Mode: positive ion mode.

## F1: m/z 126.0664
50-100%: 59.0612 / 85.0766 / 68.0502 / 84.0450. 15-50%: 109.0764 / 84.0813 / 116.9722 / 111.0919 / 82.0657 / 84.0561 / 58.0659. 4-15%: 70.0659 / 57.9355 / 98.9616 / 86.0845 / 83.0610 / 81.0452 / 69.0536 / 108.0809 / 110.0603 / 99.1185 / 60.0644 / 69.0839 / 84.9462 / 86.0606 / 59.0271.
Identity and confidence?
C5H8N3O+; most likely C5H7N3O as [M+H]+. No structure assigned. Confidence 0.90. Elutes at 0.1 min.
Chance of each structure for C5H7N3O [M+H]+: 2-amino-4-hydroxy-6-methylpyrimidine, Cc1cc(O)nc(N)n1, p=0.33; none of these, p=0.67
Assigned peaks: 58.0659 = C3H8N+ (loss of C2N2O); 59.0612 = C2H7N2+ (loss of C3HNO); 68.0502 = C4H6N+ (loss of CH2N2O); 70.0659 = C4H8N+ (loss of CN2O); 81.0452 = C4H5N2+ (loss of CH3NO); 83.0610 = C4H7N2+ (loss of HNCO); 84.0450 = C4H6NO+ (loss of CH2N2); 84.0561 = C3H6N3+ (loss of C2H2O); 86.0606 = C4H8NO+ (loss of CN2)

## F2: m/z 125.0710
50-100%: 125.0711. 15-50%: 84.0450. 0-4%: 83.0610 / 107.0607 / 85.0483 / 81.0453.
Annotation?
Composition C6H9N2O+; not identified further. Confidence 1.00. Elutes at 0.5 min.
Assigned peaks: 83.0610 = C4H7N2+ (loss of C2H2O); 84.0450 = C4H6NO+ (loss of C2H3N); 107.0607 = C6H7N2+ (loss of H2O); 125.0711 = precursor

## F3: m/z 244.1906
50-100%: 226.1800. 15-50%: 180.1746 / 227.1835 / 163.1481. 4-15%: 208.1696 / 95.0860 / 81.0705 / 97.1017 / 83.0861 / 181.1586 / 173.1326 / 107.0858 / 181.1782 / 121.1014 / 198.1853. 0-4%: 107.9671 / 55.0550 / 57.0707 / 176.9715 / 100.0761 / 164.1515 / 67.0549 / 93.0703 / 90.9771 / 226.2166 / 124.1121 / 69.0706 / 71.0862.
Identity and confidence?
C13H26NO3+; most likely C13H25NO3 as [M+H]+. No structure assigned. Confidence 0.96. Elutes at 3.8 min.
Chance of each structure for C13H25NO3 [M+H]+: 13-amino-13-oxotridecanoic acid, NC(=O)CCCCCCCCCCCC(=O)O (in silico), p=0.21; none of these, p=0.79
Assigned peaks: 81.0705 = C6H9+; 83.0861 = C6H11+; 95.0860 = C7H11+; 97.1017 = C7H13+; 107.0858 = C8H11+; 121.1014 = C9H13+; 163.1481 = C12H19+ (loss of CH7NO3); 173.1326 = C13H17+ (loss of H9NO3); 180.1746 = C12H22N+ (loss of CH2O2 + H2O); 181.1586 = C12H21O+ (loss of CH5NO2); 198.1853 = C12H24NO+ (loss of CH2O2); 208.1696 = C13H22NO+ (loss of 2 H2O); 226.1800 = C13H24NO2+ (loss of H2O)

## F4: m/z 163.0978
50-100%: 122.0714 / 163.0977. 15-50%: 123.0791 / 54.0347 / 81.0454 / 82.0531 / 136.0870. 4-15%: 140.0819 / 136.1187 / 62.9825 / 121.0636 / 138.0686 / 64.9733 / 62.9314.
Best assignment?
Composition C8H11N4+; not identified further. Confidence 1.00. Elutes at 0.3 min.
Assigned peaks: 54.0347 = C3H4N+; 81.0454 = C4H5N2+ (loss of C4H6N2); 121.0636 = C6H7N3+•; 122.0714 = C6H8N3+ (loss of C2H3N); 123.0791 = C6H9N3+•; 136.0870 = C7H10N3+ (loss of HCN); 163.0977 = precursor

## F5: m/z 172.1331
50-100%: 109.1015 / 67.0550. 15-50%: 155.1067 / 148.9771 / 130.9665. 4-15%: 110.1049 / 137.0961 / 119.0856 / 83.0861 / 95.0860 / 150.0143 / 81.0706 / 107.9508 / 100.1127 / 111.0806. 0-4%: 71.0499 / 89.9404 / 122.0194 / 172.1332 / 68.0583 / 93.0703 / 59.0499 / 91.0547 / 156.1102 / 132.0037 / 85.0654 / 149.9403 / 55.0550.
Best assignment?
C9H18NO2+; most likely C9H14O2 as [M+NH4]+. No structure assigned. Confidence 0.95. Elutes at 3.5 min.
Assigned peaks: 67.0550 = C5H7+; 81.0706 = C6H9+ (loss of C3H9NO2); 83.0861 = C6H11+ (loss of C3H7NO2); 95.0860 = C7H11+ (loss of C2H7NO2); 109.1015 = C8H13+ (loss of CH5NO2); 111.0806 = C7H11O+ (loss of C2H7NO); 119.0856 = C9H11+ (loss of 2 H2O + NH3); 137.0961 = C9H13O+ (loss of H2O + NH3); 155.1067 = C9H15O2+ (loss of NH3); 172.1332 = precursor

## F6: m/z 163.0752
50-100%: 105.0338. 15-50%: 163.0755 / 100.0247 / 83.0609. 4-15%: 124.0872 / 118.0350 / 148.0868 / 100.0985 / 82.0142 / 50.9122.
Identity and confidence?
Composition C10H11O2+; not identified further. May be an in-source fragment. Confidence 0.99. Elutes at 5.6 min.
Assigned peaks: 105.0338 = C7H5O+ (loss of C3H6O); 163.0755 = precursor

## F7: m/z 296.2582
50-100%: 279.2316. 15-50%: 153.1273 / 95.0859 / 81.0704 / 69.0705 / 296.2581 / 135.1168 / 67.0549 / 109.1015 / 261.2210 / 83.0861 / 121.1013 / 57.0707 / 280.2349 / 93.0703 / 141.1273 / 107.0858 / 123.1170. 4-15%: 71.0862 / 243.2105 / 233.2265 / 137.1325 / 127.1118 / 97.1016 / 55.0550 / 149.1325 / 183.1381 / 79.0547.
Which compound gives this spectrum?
Composition C18H34NO2+; not identified further. Confidence 1.00. Elutes at 5.4 min.
Assigned peaks: 55.0550 = C4H7+; 57.0707 = C4H9+; 67.0549 = C5H7+; 69.0705 = C5H9+; 71.0862 = C5H11+; 79.0547 = C6H7+; 81.0704 = C6H9+; 83.0861 = C6H11+; 93.0703 = C7H9+; 95.0859 = C7H11+; 97.1016 = C7H13+; 107.0858 = C8H11+; 109.1015 = C8H13+; 121.1013 = C9H13+; 123.1170 = C9H15+; 127.1118 = C8H15O+; 135.1168 = C10H15+; 137.1325 = C10H17+; 141.1273 = C9H17O+; 149.1325 = C11H17+; 153.1273 = C10H17O+; 183.1381 = C11H19O2+; 233.2265 = C17H29+ (loss of CH5NO2); 243.2105 = C18H27+ (loss of 2 H2O + NH3); 261.2210 = C18H29O+ (loss of H2O + NH3); 279.2316 = C18H31O2+ (loss of NH3); 296.2581 = precursor

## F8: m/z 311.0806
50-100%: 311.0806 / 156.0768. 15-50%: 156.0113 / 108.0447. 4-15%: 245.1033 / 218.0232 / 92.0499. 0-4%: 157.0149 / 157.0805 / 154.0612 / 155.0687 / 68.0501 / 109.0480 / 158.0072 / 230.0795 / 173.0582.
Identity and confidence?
[M+H]+, C12H14N4O4S, COc1cc(NS(=O)(=O)c2ccc(N)cc2)nc(OC)n1, Sulfadimethoxine [level 2] Could also be Sulfadoxine (COc1ncnc(NS(=O)(=O)c2ccc(N)cc2)c1OC). Elutes at 0.3 min.
Assigned peaks: 92.0499 = C6H6N+; 108.0447 = C6H6NO+; 154.0612 = C6H8N3O2+; 156.0113 = C6H6NO2S+; 156.0768 = C6H10N3O2+; 218.0232 = C6H8N3O4S+ (loss of C6H7N); 245.1033 = C12H13N4O2+ (loss of H2O2S); 311.0806 = precursor

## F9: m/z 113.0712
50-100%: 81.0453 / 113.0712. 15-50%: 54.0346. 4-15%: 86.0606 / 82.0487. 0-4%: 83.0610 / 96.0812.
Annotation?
C5H9N2O+; most likely C5H8N2O as [M+H]+. No structure assigned. Confidence 0.93. Elutes at 0.3 min.
Assigned peaks: 54.0346 = C3H4N+ (loss of C2H5NO); 81.0453 = C4H5N2+ (loss of CH4O); 86.0606 = C4H8NO+ (loss of HCN); 113.0712 = precursor

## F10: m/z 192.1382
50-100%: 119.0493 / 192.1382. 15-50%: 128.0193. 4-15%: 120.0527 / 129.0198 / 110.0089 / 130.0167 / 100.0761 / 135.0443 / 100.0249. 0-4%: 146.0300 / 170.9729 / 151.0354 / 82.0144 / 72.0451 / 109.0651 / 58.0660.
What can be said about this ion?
Composition C12H18NO+; not identified further. Confidence 1.00. Elutes at 3.9 min.
Assigned peaks: 100.0761 = C5H10NO+ (loss of C7H8); 119.0493 = C8H7O+ (loss of C4H11N); 192.1382 = precursor

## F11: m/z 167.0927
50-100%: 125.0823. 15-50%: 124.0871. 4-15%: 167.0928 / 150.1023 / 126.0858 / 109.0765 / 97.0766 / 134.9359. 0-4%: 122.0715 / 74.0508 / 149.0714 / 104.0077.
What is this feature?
C7H11N4O+; most likely C7H10N4O as [M+H]+. No structure assigned. Confidence 0.94. Elutes at 0.5 min.
Chance of each structure for C7H10N4O [M+H]+: CC(=O)Nc1nc(C)nc(C)n1 (in silico), p=0.06; CC(=O)Nc1nnc(C)c(C)n1 (in silico), p=0.05; N-[6-(methylamino)pyrimidin-4-yl]acetamide, CNc1cc(NC(C)=O)ncn1, p=0.04; none of these, p=0.85
Assigned peaks: 97.0766 = C5H9N2+ (loss of C2H2N2O); 109.0765 = C6H9N2+ (loss of CH2N2O); 124.0871 = C6H10N3+ (loss of HNCO); 125.0823 = C5H9N4+ (loss of C2H2O); 167.0928 = precursor

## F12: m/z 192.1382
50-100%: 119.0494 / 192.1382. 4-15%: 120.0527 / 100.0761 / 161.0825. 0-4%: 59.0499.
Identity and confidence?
Composition C12H18NO+; not identified further. Confidence 1.00. Elutes at 0.3 min.
Assigned peaks: 100.0761 = C5H10NO+ (loss of C7H8); 119.0494 = C8H7O+ (loss of C4H11N); 192.1382 = precursor

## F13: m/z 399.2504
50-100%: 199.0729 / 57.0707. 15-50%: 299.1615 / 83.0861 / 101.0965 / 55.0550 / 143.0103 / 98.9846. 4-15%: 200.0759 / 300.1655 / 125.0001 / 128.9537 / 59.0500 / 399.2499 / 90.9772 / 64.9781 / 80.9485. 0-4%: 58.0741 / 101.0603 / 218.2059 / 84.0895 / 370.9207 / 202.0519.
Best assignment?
Tri(butoxyethyl)phosphate, CCCCOCCOP(=O)(OCCOCCCC)OCCOCCCC; C18H39O7P, [M+H]+. No standard was run. Class: Organic phosphoric acids and derivatives. Confidence 0.96. Elutes at 5.6 min.
Chance of each structure for C18H39O7P [M+H]+: Tri(butoxyethyl)phosphate, CCCCOCCOP(=O)(OCCOCCCC)OCCOCCCC, p=0.96; none of these, p=0.04
Assigned peaks: 55.0550 = C4H7+; 57.0707 = C4H9+; 59.0500 = C3H7O+; 83.0861 = C6H11+; 98.9846 = H4O4P+; 101.0965 = C6H13O+; 125.0001 = C2H6O4P+; 143.0103 = C2H8O5P+; 199.0729 = C6H16O5P+; 299.1615 = C12H28O6P+; 399.2499 = precursor

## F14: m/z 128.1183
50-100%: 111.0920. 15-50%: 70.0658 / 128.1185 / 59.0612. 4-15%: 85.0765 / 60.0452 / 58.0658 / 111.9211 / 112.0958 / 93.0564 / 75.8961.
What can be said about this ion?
Composition C6H14N3+; not identified further. Confidence 1.00. Elutes at 0.5 min.
Chance of each structure for C6H13N3 [M+H]+: 2-(2-methyl-4,5-dihydroimidazol-1-yl)ethanamine, CC1=NCCN1CCN, p=0.10; none of these, p=0.90
Assigned peaks: 58.0658 = C3H8N+ (loss of C3H6N2); 59.0612 = C2H7N2+ (loss of C4H7N); 70.0658 = C4H8N+ (loss of C2H6N2); 85.0765 = C4H9N2+ (loss of C2H5N); 111.0920 = C6H11N2+ (loss of NH3); 128.1185 = precursor

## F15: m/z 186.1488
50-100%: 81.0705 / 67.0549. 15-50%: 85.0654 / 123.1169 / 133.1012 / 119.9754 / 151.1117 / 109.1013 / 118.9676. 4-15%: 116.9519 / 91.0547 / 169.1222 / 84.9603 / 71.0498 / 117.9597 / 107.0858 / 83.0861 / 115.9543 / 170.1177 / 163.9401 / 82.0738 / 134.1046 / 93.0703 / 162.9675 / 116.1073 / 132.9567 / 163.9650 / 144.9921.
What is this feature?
Composition C10H20NO2+; not identified further. Confidence 1.00. Elutes at 5.3 min.
Assigned peaks: 67.0549 = C5H7+; 71.0498 = C4H7O+; 81.0705 = C6H9+; 83.0861 = C6H11+; 85.0654 = C5H9O+; 91.0547 = C7H7+ (loss of C3H13NO2); 93.0703 = C7H9+ (loss of C3H11NO2); 107.0858 = C8H11+ (loss of C2H9NO2); 109.1013 = C8H13+ (loss of C2H7NO2); 123.1169 = C9H15+ (loss of CH5NO2); 133.1012 = C10H13+ (loss of 2 H2O + NH3); 151.1117 = C10H15O+ (loss of H2O + NH3); 169.1222 = C10H17O2+ (loss of NH3); 170.1177 = C9H16NO2+ (loss of CH4)

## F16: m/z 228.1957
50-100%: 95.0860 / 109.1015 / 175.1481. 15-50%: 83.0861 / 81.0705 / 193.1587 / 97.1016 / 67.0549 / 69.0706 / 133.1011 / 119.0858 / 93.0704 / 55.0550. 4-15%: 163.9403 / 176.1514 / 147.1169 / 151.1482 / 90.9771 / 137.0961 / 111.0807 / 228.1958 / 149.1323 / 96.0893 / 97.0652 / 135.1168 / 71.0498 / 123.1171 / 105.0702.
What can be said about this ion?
Composition C13H26NO2+; not identified further. Confidence 1.00. Elutes at 4.0 min.
Assigned peaks: 55.0550 = C4H7+; 67.0549 = C5H7+; 69.0706 = C5H9+; 71.0498 = C4H7O+; 81.0705 = C6H9+; 83.0861 = C6H11+; 93.0704 = C7H9+; 95.0860 = C7H11+; 97.0652 = C6H9O+; 97.1016 = C7H13+; 105.0702 = C8H9+; 109.1015 = C8H13+; 111.0807 = C7H11O+; 119.0858 = C9H11+; 123.1171 = C9H15+; 133.1011 = C10H13+ (loss of C3H13NO2); 135.1168 = C10H15+ (loss of C3H11NO2); 147.1169 = C11H15+ (loss of C2H11NO2); 149.1323 = C11H17+ (loss of C2H9NO2); 151.1482 = C11H19+ (loss of C2H7NO2); 175.1481 = C13H19+ (loss of 2 H2O + NH3); 193.1587 = C13H21O+ (loss of H2O + NH3); 228.1958 = precursor

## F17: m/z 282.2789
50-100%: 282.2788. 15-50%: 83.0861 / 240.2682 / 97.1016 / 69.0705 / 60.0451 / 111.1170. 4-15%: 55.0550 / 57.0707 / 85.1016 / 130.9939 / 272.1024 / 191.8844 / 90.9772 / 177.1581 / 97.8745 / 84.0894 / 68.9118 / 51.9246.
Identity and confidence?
Composition C18H36NO+; not identified further. Confidence 1.00. Elutes at 4.9 min.
Chance of each structure: N-[(E)-hexadec-2-enyl]acetamide, CCCCCCCCCCCCCC=CCNC(C)=O as [M+H]+, p=0.26; N-[(2S,3R)-3-hydroxyhexadecan-2-yl]acetamide, CCCCCCCCCCCCCC(O)C(C)NC(C)=O as [M+H-H2O]+, p=0.08; none of these, p=0.66
Assigned peaks: 55.0550 = C4H7+; 57.0707 = C4H9+; 60.0451 = C2H6NO+; 69.0705 = C5H9+; 83.0861 = C6H11+; 85.1016 = C6H13+; 97.1016 = C7H13+; 111.1170 = C8H15+; 240.2682 = C16H34N+ (loss of C2H2O); 282.2788 = precursor

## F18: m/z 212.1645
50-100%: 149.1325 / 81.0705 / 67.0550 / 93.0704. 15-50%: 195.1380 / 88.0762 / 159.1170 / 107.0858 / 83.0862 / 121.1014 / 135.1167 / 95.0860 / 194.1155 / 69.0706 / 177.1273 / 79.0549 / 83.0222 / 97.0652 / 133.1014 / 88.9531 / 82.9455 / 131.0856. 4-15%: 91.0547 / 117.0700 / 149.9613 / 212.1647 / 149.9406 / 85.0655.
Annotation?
Composition C12H22NO2+; not identified further. Confidence 0.99. Elutes at 3.6 min.
Assigned peaks: 67.0550 = C5H7+; 69.0706 = C5H9+; 79.0549 = C6H7+; 81.0705 = C6H9+; 83.0862 = C6H11+; 85.0655 = C5H9O+; 91.0547 = C7H7+; 93.0704 = C7H9+; 95.0860 = C7H11+; 97.0652 = C6H9O+; 107.0858 = C8H11+; 117.0700 = C9H9+ (loss of C3H13NO2); 121.1014 = C9H13+ (loss of C3H9NO2); 131.0856 = C10H11+ (loss of C2H11NO2); 133.1014 = C10H13+ (loss of C2H9NO2); 135.1167 = C10H15+ (loss of C2H7NO2); 149.1325 = C11H17+ (loss of CH5NO2); 159.1170 = C12H15+ (loss of 2 H2O + NH3); 177.1273 = C12H17O+ (loss of H2O + NH3); 195.1380 = C12H19O2+ (loss of NH3); 212.1647 = precursor

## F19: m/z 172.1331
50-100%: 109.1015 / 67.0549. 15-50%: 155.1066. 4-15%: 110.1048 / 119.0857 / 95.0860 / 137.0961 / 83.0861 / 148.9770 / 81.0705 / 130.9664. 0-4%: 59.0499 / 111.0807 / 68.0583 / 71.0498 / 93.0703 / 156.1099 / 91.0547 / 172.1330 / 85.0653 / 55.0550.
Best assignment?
C9H18NO2+; most likely C9H14O2 as [M+NH4]+. No structure assigned. Confidence 0.95. Elutes at 2.6 min.
Assigned peaks: 67.0549 = C5H7+; 81.0705 = C6H9+ (loss of C3H9NO2); 83.0861 = C6H11+ (loss of C3H7NO2); 95.0860 = C7H11+ (loss of C2H7NO2); 109.1015 = C8H13+ (loss of CH5NO2); 119.0857 = C9H11+ (loss of 2 H2O + NH3); 137.0961 = C9H13O+ (loss of H2O + NH3); 155.1066 = C9H15O2+ (loss of NH3); 172.1330 = precursor

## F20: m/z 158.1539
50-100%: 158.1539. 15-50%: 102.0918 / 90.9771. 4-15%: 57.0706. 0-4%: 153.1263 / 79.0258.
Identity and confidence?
C9H20NO+; most likely C9H19NO as [M+H]+. No structure assigned. Confidence 0.99. Elutes at 0.3 min.
Chance of each structure for C9H19NO [M+H]+: 3-methyl-N-(2-methylpropyl)butanamide, CC(C)CNC(=O)CC(C)C, p=0.04; N,N-dibutylformamide, CCCCN(C=O)CCCC, p=0.04; N-(2-methylpropyl)pentanamide, CCCCC(=O)NCC(C)C, p=0.04; none of these, p=0.88
Assigned peaks: 57.0706 = C4H9+; 102.0918 = C5H12NO+ (loss of C4H8); 158.1539 = precursor

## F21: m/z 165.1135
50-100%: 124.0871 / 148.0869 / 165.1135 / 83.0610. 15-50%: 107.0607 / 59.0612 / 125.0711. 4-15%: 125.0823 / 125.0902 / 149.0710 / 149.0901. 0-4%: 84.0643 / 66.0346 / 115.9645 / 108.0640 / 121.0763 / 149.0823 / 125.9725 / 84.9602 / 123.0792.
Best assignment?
Composition C8H13N4+; not identified further. Confidence 1.00. Elutes at 0.3 min.
Assigned peaks: 59.0612 = C2H7N2+; 83.0610 = C4H7N2+ (loss of C4H6N2); 107.0607 = C6H7N2+ (loss of C2H6N2); 124.0871 = C6H10N3+ (loss of C2H3N); 125.0823 = C5H9N4+ (loss of C3H4); 148.0869 = C8H10N3+ (loss of NH3); 165.1135 = precursor

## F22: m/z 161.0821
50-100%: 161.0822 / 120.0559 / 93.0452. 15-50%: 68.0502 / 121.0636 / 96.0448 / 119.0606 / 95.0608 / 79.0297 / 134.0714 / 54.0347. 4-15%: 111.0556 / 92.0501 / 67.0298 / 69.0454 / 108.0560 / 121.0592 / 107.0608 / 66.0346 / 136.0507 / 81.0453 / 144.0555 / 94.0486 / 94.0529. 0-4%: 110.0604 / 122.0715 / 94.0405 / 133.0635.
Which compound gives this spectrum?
Composition C8H9N4+; not identified further. Confidence 1.00. Elutes at 0.1 min.
Assigned peaks: 54.0347 = C3H4N+; 66.0346 = C4H4N+ (loss of C4H5N3); 67.0298 = C3H3N2+ (loss of C5H6N2); 68.0502 = C4H6N+ (loss of C4H3N3); 69.0454 = C3H5N2+ (loss of C5H4N2); 79.0297 = C4H3N2+ (loss of C4H6N2); 81.0453 = C4H5N2+ (loss of C4H4N2); 92.0501 = C6H6N+ (loss of C2H3N3); 93.0452 = C5H5N2+ (loss of C3H4N2); 95.0608 = C5H7N2+ (loss of C3H2N2); 107.0608 = C6H7N2+ (loss of C2H2N2); 108.0560 = C5H6N3+ (loss of C3H3N); 119.0606 = C7H7N2+ (loss of CH2N2); 120.0559 = C6H6N3+ (loss of C2H3N); 121.0636 = C6H7N3+•; 134.0714 = C7H8N3+ (loss of HCN); 144.0555 = C8H6N3+ (loss of NH3); 161.0822 = precursor

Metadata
MS platform: Q Exactive
Study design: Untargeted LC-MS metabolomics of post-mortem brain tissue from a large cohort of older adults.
Sample metadata: run type: blank
Dataset: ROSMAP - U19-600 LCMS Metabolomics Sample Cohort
Keywords: brain
